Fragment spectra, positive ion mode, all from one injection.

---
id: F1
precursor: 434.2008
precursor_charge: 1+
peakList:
  81.0713: 3
  83.0497: 16  # C5H7O+
  85.0290: 13  # C4H5O2+
  97.0290: 4
  107.0507: 4
  121.0666: 4
  125.0601: 5  # C7H9O2+
  127.0392: 6  # C6H7O3+
  135.0458: 8
  135.0822: 4
  145.0497: 5  # C6H9O4+
  149.0618: 4
  149.0981: 13
  153.0547: 12  # C8H9O3+
  155.0703: 17  # C8H11O3+
  156.0759: 4
  159.0809: 4  # C11H11O+
  161.0620: 7
  167.0703: 12  # C9H11O3+
  173.0830: 4
  173.0986: 3
  175.1119: 5  # C12H15O+
  177.0910: 29  # C11H13O2+
  179.0703: 18  # C10H11O3+
  191.1067: 27  # C12H15O2+
  192.1131: 3
  193.0860: 40  # C11H13O3+
  194.0896: 6
  201.0913: 4  # C13H13O2+
  208.0632: 4
  209.1174: 12  # C12H17O3+
  219.1015: 54  # C13H15O3+
  220.1048: 8
  237.1121: 100  # C13H17O4+
  238.1155: 15
  265.9915: 4
ID: C19H32NO10+; most likely C19H28O10 as [M+NH4]+. No structure assigned. Confidence 0.95. RT 2.0 min.

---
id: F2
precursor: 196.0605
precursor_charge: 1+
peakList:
  95.0497: 3
  117.0338: 3
  122.0603: 5  # C7H8NO+ (C2H2O3 lost)
  125.0598: 2
  135.0315: 3
  137.0471: 3
  145.0284: 18
  146.0317: 4
  149.0598: 2
  150.0550: 74  # C8H8NO2+ (CH2O2 lost)
  151.0586: 7
  153.0547: 5  # C8H9O3+ (HNCO lost)
  177.0546: 27
  178.0495: 100  # C9H8NO3+ (H2O lost)
  179.0531: 13
  196.0606: 16  # C9H10NO4+ precursor
ID: Tentative composition C9H10NO4+. Confidence 0.57. RT 2.0 min.

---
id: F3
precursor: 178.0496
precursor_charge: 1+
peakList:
  89.0391: 5  # C7H5+ (C2H3NO3 lost)
  95.0496: 7  # C6H7O+ (C3HNO2 lost)
  117.0337: 19  # C8H5O+ (CH3NO2 lost)
  118.0370: 4
  119.0494: 2
  122.0602: 10  # C7H8NO+ (C2O2 lost)
  135.0331: 9
  135.0454: 2
  141.0545: 3
  145.0284: 49
  146.0317: 13
  149.0597: 7
  150.0549: 100  # C8H8NO2+ (CO lost)
  151.0583: 9
  178.0524: 31
ID: The ion is C9H8NO3+. Confidence 1.00. RT 2.1 min.

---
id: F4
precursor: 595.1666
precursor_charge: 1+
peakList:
  85.0290: 28  # C4H5O2+
  177.0546: 20
  283.0600: 64  # C16H11O5+
  284.0634: 13
  295.0598: 20  # C17H11O5+
  299.0549: 88  # C16H11O6+
  300.0583: 20
  313.0703: 55  # C17H13O6+
  314.0694: 19
  325.0702: 40  # C18H13O6+
  326.0740: 11
  329.0655: 100  # C17H13O7+
  330.0684: 20
  337.0705: 49  # C19H13O6+
  338.0751: 12
  339.0865: 10  # C19H15O6+
  349.0704: 16
  353.0655: 61  # C19H13O7+
  354.0692: 14
  361.0706: 11
  367.0811: 24  # C20H15O7+
  368.0821: 11
  377.0644: 10
  379.0811: 47
  380.0834: 12
  383.0761: 28  # C20H15O8+
  395.0758: 22
  397.0919: 41  # C21H17O8+
  398.0941: 10
  409.0933: 14
  413.0871: 25  # C21H17O9+
  415.1018: 21  # C21H19O9+
  431.0969: 30
  449.1075: 31  # C21H21O11+
  450.1108: 11
  457.1120: 17
ID: Level 3: related to the [M+H-H2O]+ ion of Neoeriocitrin, CC1OC(OC2C(Oc3cc(O)c4c(c3)OC(c3ccc(O)c(O)c3)CC4=O)OC(CO)C(O)C2O)C(O)C(O)C1O, with +O (+15.9949 Da). (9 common, 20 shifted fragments) That gives C27H31O15+. Treat the relationship as a lead only. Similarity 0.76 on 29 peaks. RT 2.1 min.

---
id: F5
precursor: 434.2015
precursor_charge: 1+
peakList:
  83.0499: 17  # C5H7O+
  85.0291: 13  # C4H5O2+
  89.0603: 27  # C4H9O2+
  90.0646: 7
  111.0456: 8
  125.0610: 6
  127.0407: 7
  133.0878: 15
  134.0907: 6
  135.0457: 9
  149.0967: 12  # C10H13O+
  153.0549: 11  # C8H9O3+
  155.0725: 49  # C11H9N+•
  156.0758: 11
  161.0620: 7
  167.0728: 15  # C12H9N+•
  173.0813: 11  # C8H13O4+
  177.0577: 7
  177.0911: 29  # C11H13O2+
  179.0730: 20  # C13H9N+•
  191.1067: 30  # C12H15O2+
  192.1131: 6
  193.0861: 36  # C11H13O3+
  196.0639: 7
  208.0639: 12
  209.1176: 18  # C12H17O3+
  217.1111: 8
  219.1015: 53  # C13H15O3+
  220.1086: 7
  237.1122: 100  # C13H17O4+
  238.1156: 19
  265.9873: 34
  284.0029: 15
  350.0142: 10
  368.0255: 8
  416.2650: 7
ID: The ion is C19H32NO10+. Confidence 0.95. RT 2.1 min.

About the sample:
Sample origin: Zea mays
Mass spectrometer: Q-Exactive
Study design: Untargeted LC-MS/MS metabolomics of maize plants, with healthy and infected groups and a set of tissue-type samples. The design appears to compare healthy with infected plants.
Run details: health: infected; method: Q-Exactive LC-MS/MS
Dataset: 3D-Maize I
Repository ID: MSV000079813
